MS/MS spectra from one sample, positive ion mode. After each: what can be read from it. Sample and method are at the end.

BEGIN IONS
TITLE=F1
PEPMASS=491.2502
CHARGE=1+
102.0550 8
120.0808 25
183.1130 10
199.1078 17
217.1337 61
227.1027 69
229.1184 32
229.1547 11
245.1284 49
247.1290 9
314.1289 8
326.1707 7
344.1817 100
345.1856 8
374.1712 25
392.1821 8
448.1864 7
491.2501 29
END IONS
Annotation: C24H35N4O7+; most likely C24H34N4O7 as [M+H]+. No structure assigned. RT = 169 s.
Peak assignments: m/z 102.0550 C4H8NO2+; m/z 120.0808 C8H10N+; m/z 183.1130 C9H15N2O2+; m/z 199.1078 C9H15N2O3+; m/z 217.1337 C13H17N2O+; m/z 227.1027 C10H15N2O4+; m/z 229.1184 C10H17N2O4+; m/z 229.1547 C11H21N2O3+; m/z 245.1284 C14H17N2O2+; m/z 247.1290 C10H19N2O5+; m/z 326.1707 C15H24N3O5+; m/z 344.1817 C15H26N3O6+; m/z 374.1712 C19H24N3O5+; m/z 392.1821 C19H26N3O6+ (C5H9NO lost); m/z 491.2501 precursor
Possible structures for C24H34N4O7 [M+H]+ (probability): CC(C)C(NC(=O)C(CCC(=O)O)NC(=O)C1CCCN1C(=O)C(N)Cc1ccccc1)C(=O)O (in silico): 0.23; none of these: 0.77

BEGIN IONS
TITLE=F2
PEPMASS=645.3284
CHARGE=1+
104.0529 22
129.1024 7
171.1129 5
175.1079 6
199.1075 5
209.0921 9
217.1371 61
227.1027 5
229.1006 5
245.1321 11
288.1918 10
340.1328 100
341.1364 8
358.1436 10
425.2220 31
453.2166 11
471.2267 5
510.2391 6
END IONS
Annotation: C28H49N6O9S+; most likely C28H48N6O9S as [M+H]+. No structure assigned. RT = 176 s.
Peak assignments: m/z 104.0529 C4H10NS+; m/z 129.1024 C6H13N2O+; m/z 171.1129 C8H15N2O2+; m/z 175.1079 C7H15N2O3+; m/z 199.1075 C9H15N2O3+; m/z 209.0921 C10H13N2O3+; m/z 217.1371 C10H21N2OS+; m/z 227.1027 C10H15N2O4+; m/z 288.1918 C13H26N3O4+; m/z 358.1436 C15H24N3O5S+; m/z 471.2267 C21H35N4O6S+; m/z 510.2391 C23H36N5O6S+
Possible structures for C28H48N6O9S [M+H]+ (probability): CCC(C)C(NC(=O)C(CCSC)NC(=O)C1CCCN1C(=O)C(N)CCC(=O)O)C(=O)NCC(=O)NC(C(=O)O)C(C)C: 0.30; CSCCC(NC(=O)C1CCCN1C(=O)C(N)CCC(=O)O)C(=O)NC(CC(C)C)C(=O)NCC(=O)NC(C(=O)O)C(C)C (in silico): 0.06; none of these: 0.64

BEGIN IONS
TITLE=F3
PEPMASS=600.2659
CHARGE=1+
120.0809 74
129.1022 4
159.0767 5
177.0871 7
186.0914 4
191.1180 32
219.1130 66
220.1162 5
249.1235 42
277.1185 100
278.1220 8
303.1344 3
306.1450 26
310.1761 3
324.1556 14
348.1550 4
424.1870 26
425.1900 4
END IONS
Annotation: C29H38N5O9+; most likely C29H37N5O9 as [M+H]+. No structure assigned. Likely class: Carboxylic acids and derivatives. RT = 183 s.
Peak assignments: m/z 120.0809 C8H10N+; m/z 159.0767 C6H11N2O3+; m/z 177.0871 C6H13N2O4+; m/z 191.1180 C11H15N2O+; m/z 219.1130 C12H15N2O2+; m/z 249.1235 C13H17N2O3+; m/z 277.1185 C14H17N2O4+; m/z 306.1450 C15H20N3O4+; m/z 324.1556 C15H22N3O5+; m/z 424.1870 C23H26N3O5+
Possible structures for C29H37N5O9 [M+H]+ (probability): CC(NC(=O)C(Cc1ccccc1)NC(=O)C(CCC(=O)O)NC(=O)C(N)Cc1ccccc1)C(=O)NC(CO)C(=O)O (in silico): 0.16; none of these: 0.84

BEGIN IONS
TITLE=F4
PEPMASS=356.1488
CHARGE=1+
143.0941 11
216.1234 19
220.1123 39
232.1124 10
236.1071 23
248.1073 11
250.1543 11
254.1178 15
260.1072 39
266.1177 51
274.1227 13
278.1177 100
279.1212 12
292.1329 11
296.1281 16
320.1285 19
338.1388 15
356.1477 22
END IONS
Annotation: Composition C20H22NO5+; not identified further. RT = 184 s.
Peak assignments: m/z 220.1123 C16H14N+; m/z 232.1124 C17H14N+; m/z 236.1071 C16H14NO+; m/z 248.1073 C17H14NO+; m/z 254.1178 C16H16NO2+; m/z 260.1072 C18H14NO+ (C2H8O4 lost); m/z 266.1177 C17H16NO2+ (C3H6O3 lost); m/z 274.1227 C19H16NO+ (CH6O4 lost); m/z 278.1177 C18H16NO2+ (C2H6O3 lost); m/z 292.1329 C19H18NO2+ (CH2O2 + H2O lost); m/z 296.1281 C18H18NO3+ (C2H4O2 lost); m/z 320.1285 C20H18NO3+ (2 H2O lost); m/z 338.1388 C20H20NO4+ (H2O lost); m/z 356.1477 precursor

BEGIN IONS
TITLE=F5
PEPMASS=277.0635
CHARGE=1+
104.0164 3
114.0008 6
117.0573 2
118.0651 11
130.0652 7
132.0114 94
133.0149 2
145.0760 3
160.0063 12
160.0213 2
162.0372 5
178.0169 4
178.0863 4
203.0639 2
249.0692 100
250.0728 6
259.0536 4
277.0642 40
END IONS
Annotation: C13H13N2O3S+; most likely C13H12N2O3S as [M+H]+. No structure assigned. RT = 200 s.
Peak assignments: m/z 114.0008 C4H4NOS+; m/z 118.0651 C8H8N+; m/z 130.0652 C9H8N+; m/z 132.0114 C4H6NO2S+; m/z 160.0063 C5H6NO3S+; m/z 162.0372 C9H8NS+; m/z 249.0692 C12H13N2O2S+ (CO lost); m/z 277.0642 precursor
Possible structures for C13H12N2O3S [M+H]+ (probability): O=C(O)C1CSC(c2c[nH]c3ccccc23)C(=O)N1 (in silico): 0.09; O=C(O)C1CSC(=O)C(c2c[nH]c3ccccc23)N1 (in silico): 0.04; none of these: 0.87

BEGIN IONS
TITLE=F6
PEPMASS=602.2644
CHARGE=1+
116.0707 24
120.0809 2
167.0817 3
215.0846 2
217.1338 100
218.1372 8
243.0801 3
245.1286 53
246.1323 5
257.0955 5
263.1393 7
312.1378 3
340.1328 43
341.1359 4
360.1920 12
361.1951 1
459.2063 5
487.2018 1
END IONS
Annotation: C29H40N5O7S+; most likely C29H39N5O7S as [M+H]+. No structure assigned. RT = 228 s.
Peak assignments: m/z 116.0707 C5H10NO2+; m/z 217.1338 C13H17N2O+; m/z 245.1286 C14H17N2O2+; m/z 263.1393 C14H19N2O3+; m/z 340.1328 C15H22N3O4S+; m/z 459.2063 C23H31N4O4S+
Possible structures for C29H39N5O7S [M+H]+ (probability): CSCCC(NC(=O)C1CCC(=O)N1)C(=O)N1CCCC1C(=O)NC(Cc1ccccc1)C(=O)N1CCCC1C(=O)O (in silico): 0.22; none of these: 0.78

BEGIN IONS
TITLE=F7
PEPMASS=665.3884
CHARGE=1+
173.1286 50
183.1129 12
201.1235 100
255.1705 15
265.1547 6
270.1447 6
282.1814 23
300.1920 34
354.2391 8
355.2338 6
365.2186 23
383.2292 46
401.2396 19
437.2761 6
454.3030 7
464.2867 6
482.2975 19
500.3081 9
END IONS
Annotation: C32H53N6O9+; most likely C32H52N6O9 as [M+H]+. No structure assigned. RT = 251 s.
Peak assignments: m/z 173.1286 C8H17N2O2+; m/z 183.1129 C9H15N2O2+; m/z 201.1235 C9H17N2O3+; m/z 255.1705 C13H23N2O3+; m/z 265.1547 C14H21N2O3+; m/z 270.1447 C12H20N3O4+; m/z 282.1814 C14H24N3O3+; m/z 300.1920 C14H26N3O4+; m/z 354.2391 C18H32N3O4+; m/z 401.2396 C18H33N4O6+; m/z 482.2975 C23H40N5O6+; m/z 500.3081 C23H42N5O7+

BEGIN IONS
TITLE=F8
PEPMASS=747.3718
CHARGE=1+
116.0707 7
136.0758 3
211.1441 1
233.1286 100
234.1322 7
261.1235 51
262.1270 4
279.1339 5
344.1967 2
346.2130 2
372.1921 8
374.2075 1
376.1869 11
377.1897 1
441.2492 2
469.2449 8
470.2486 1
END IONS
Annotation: C39H51N6O9+; most likely C39H50N6O9 as [M+H]+. No structure assigned. RT = 255 s.
Peak assignments: m/z 116.0707 C5H10NO2+; m/z 233.1286 C13H17N2O2+; m/z 261.1235 C14H17N2O3+; m/z 372.1921 C20H26N3O4+; m/z 376.1869 C19H26N3O5+

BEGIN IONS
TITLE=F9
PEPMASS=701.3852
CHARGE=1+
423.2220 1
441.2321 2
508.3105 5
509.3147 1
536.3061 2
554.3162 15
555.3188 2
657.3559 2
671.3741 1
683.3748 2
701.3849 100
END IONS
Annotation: C33H54N6NaO9+; most likely C33H54N6O9 as [M+Na]+. No structure assigned. RT = 267 s.
Peak assignments: m/z 657.3559 C31H50N6NaO8+ (C2H4O lost); m/z 671.3741 C32H52N6NaO8+ (CH2O lost); m/z 683.3748 C33H52N6NaO8+ (H2O lost); m/z 701.3849 precursor

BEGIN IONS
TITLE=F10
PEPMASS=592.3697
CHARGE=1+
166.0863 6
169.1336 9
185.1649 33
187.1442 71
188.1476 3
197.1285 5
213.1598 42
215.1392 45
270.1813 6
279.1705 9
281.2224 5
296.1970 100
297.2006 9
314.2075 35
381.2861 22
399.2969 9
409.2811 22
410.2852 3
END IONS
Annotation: C30H50N5O7+; most likely C30H49N5O7 as [M+H]+. No structure assigned. RT = 267 s.
Peak assignments: m/z 166.0863 C9H12NO2+; m/z 169.1336 C9H17N2O+; m/z 185.1649 C10H21N2O+; m/z 187.1442 C9H19N2O2+; m/z 197.1285 C10H17N2O2+; m/z 213.1598 C11H21N2O2+; m/z 215.1392 C10H19N2O3+; m/z 270.1813 C13H24N3O3+; m/z 279.1705 C15H23N2O3+; m/z 281.2224 C16H29N2O2+; m/z 296.1970 C15H26N3O3+; m/z 314.2075 C15H28N3O4+; m/z 399.2969 C20H39N4O4+; m/z 409.2811 C21H37N4O4+

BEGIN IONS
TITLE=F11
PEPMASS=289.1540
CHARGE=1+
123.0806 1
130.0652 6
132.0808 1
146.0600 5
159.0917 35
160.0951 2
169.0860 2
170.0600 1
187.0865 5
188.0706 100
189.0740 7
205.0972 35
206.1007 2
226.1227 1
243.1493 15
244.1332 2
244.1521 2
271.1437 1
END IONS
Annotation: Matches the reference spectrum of Trp-C5:0. Formula C16H20N2O3, ion [M+H]+, structure CCCCC(=O)NC(Cc1c[nH]c2ccccc12)C(=O)O. Stereochemistry is not determined. RT = 270 s.
Peak assignments: m/z 130.0652 C9H8N+ indolylmethyl (quinolinium); m/z 132.0808 C9H10N+ from *Cc1c[nH]c2ccccc12; m/z 146.0600 C9H8NO+; m/z 159.0917 C10H11N2+ tryptophan immonium; m/z 170.0600 C11H8NO+; m/z 187.0865 C11H11N2O+; m/z 188.0706 C11H10NO2+ from *C(Cc1c[nH]c2ccccc12)C(=O)O; m/z 205.0972 C11H13N2O2+ from *NC(Cc1c[nH]c2ccccc12)C(=O)O; m/z 243.1493 C15H19N2O+ (CH2O2 lost); m/z 271.1437 C16H19N2O2+ (H2O lost)

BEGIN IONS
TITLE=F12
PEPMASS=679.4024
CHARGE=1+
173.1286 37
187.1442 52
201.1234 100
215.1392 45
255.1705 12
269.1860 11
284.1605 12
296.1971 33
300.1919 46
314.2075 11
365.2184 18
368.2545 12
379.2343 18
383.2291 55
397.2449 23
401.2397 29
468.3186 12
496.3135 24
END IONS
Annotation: C33H55N6O9+; most likely C33H54N6O9 as [M+H]+. No structure assigned. RT = 272 s.
Peak assignments: m/z 173.1286 C8H17N2O2+; m/z 187.1442 C9H19N2O2+; m/z 201.1234 C9H17N2O3+; m/z 215.1392 C10H19N2O3+; m/z 255.1705 C13H23N2O3+; m/z 269.1860 C14H25N2O3+; m/z 284.1605 C13H22N3O4+; m/z 296.1971 C15H26N3O3+; m/z 300.1919 C14H26N3O4+; m/z 314.2075 C15H28N3O4+; m/z 368.2545 C19H34N3O4+; m/z 401.2397 C18H33N4O6+; m/z 496.3135 C24H42N5O6+

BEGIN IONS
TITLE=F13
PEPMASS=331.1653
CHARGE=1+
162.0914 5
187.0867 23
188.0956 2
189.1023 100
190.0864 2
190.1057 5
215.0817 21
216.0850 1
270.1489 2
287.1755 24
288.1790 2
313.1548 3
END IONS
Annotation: C18H23N2O4+; most likely C18H22N2O4 as [M+H]+. No structure assigned. RT = 280 s.
Peak assignments: m/z 162.0914 C10H12NO+; m/z 187.0867 C11H11N2O+; m/z 189.1023 C11H13N2O+; m/z 215.0817 C12H11N2O2+; m/z 287.1755 C17H23N2O2+ (CO2 lost)

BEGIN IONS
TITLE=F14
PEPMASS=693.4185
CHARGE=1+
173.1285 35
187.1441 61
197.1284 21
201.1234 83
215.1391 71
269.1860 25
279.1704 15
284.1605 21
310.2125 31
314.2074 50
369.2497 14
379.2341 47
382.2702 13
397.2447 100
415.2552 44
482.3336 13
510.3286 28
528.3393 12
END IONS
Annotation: C34H57N6O9+; most likely C34H56N6O9 as [M+H]+. No structure assigned. RT = 284 s.
Peak assignments: m/z 173.1285 C8H17N2O2+; m/z 187.1441 C9H19N2O2+; m/z 197.1284 C10H17N2O2+; m/z 201.1234 C9H17N2O3+; m/z 215.1391 C10H19N2O3+; m/z 269.1860 C14H25N2O3+; m/z 279.1704 C15H23N2O3+; m/z 284.1605 C13H22N3O4+; m/z 310.2125 C16H28N3O3+; m/z 314.2074 C15H28N3O4+; m/z 382.2702 C20H36N3O4+; m/z 415.2552 C19H35N4O6+; m/z 510.3286 C25H44N5O6+; m/z 528.3393 C25H46N5O7+

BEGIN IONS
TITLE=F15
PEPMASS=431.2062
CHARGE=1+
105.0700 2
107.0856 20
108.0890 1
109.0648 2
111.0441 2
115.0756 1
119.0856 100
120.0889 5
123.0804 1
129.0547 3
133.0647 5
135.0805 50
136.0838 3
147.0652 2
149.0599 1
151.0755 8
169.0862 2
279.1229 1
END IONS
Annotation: Composition C24H31O7+; not identified further. RT = 300 s.
Peak assignments: m/z 107.0856 C8H11+; m/z 119.0856 C9H11+; m/z 133.0647 C9H9O+; m/z 135.0805 C9H11O+; m/z 151.0755 C9H11O2+

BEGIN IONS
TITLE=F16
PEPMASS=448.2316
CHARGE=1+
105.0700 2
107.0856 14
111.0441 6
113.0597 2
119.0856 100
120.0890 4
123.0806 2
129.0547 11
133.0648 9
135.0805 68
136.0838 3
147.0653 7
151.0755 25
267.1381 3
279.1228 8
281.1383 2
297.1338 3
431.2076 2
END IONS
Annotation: C24H34NO7+; most likely C24H30O7 as [M+NH4]+. No structure assigned. RT = 300 s.
Peak assignments: m/z 107.0856 C8H11+; m/z 111.0441 C6H7O2+; m/z 119.0856 C9H11+; m/z 129.0547 C6H9O3+; m/z 133.0648 C9H9O+; m/z 135.0805 C9H11O+; m/z 147.0653 C6H11O4+; m/z 151.0755 C9H11O2+; m/z 279.1228 C15H19O5+

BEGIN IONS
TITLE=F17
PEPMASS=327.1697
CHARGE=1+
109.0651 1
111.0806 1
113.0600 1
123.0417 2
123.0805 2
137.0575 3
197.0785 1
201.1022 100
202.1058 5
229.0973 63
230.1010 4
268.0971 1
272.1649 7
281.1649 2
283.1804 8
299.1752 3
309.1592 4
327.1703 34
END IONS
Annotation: Tentative composition C19H23N2O3+. RT = 318 s.
Peak assignments: m/z 201.1022 C12H13N2O+; m/z 229.0973 C13H13N2O2+ (C6H10O lost); m/z 272.1649 C17H22NO2+ (C2HNO lost); m/z 283.1804 C18H23N2O+ (CO2 lost); m/z 309.1592 C19H21N2O2+ (H2O lost); m/z 327.1703 precursor

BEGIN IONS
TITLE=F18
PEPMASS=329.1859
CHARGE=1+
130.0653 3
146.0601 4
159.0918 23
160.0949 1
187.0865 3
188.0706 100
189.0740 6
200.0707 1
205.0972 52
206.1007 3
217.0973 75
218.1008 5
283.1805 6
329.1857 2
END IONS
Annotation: C19H25N2O3+; most likely C19H24N2O3 as [M+H]+. No structure assigned. Likely class: Carboxylic acids and derivatives. RT = 332 s.
Peak assignments: m/z 159.0918 C10H11N2+; m/z 188.0706 C11H10NO2+; m/z 205.0972 C11H13N2O2+; m/z 217.0973 C12H13N2O2+; m/z 283.1805 C18H23N2O+ (CH2O2 lost); m/z 329.1857 precursor

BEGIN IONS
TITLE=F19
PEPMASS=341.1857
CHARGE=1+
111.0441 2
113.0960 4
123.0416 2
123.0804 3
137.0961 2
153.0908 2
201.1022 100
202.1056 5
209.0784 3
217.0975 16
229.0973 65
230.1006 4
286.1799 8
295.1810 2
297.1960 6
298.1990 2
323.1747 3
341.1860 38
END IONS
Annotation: Tentative composition C20H25N2O3+. RT = 349 s.
Peak assignments: m/z 201.1022 C12H13N2O+; m/z 217.0975 C12H13N2O2+; m/z 229.0973 C13H13N2O2+; m/z 286.1799 C18H24NO2+ (C2HNO lost); m/z 297.1960 C19H25N2O+ (CO2 lost); m/z 341.1860 precursor

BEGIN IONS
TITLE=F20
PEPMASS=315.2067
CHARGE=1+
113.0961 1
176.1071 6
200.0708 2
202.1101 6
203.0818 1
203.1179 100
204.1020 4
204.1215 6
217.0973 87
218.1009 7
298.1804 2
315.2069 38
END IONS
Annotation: Tentative composition C19H27N2O2+. RT = 352 s.
Peak assignments: m/z 176.1071 C11H14NO+; m/z 203.1179 C12H15N2O+; m/z 204.1020 C12H14NO2+; m/z 217.0973 C12H13N2O2+ (C7H14 lost); m/z 315.2069 precursor

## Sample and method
Sample origin: Streptomyces sp.
Mass spectrometer: Q Exactive
This injection: extract: methanol; material: culture extract; method: C18 reversed phase, positive mode DDA, Q Exactive; time: 14 days; medium: ISP-2 agar
Data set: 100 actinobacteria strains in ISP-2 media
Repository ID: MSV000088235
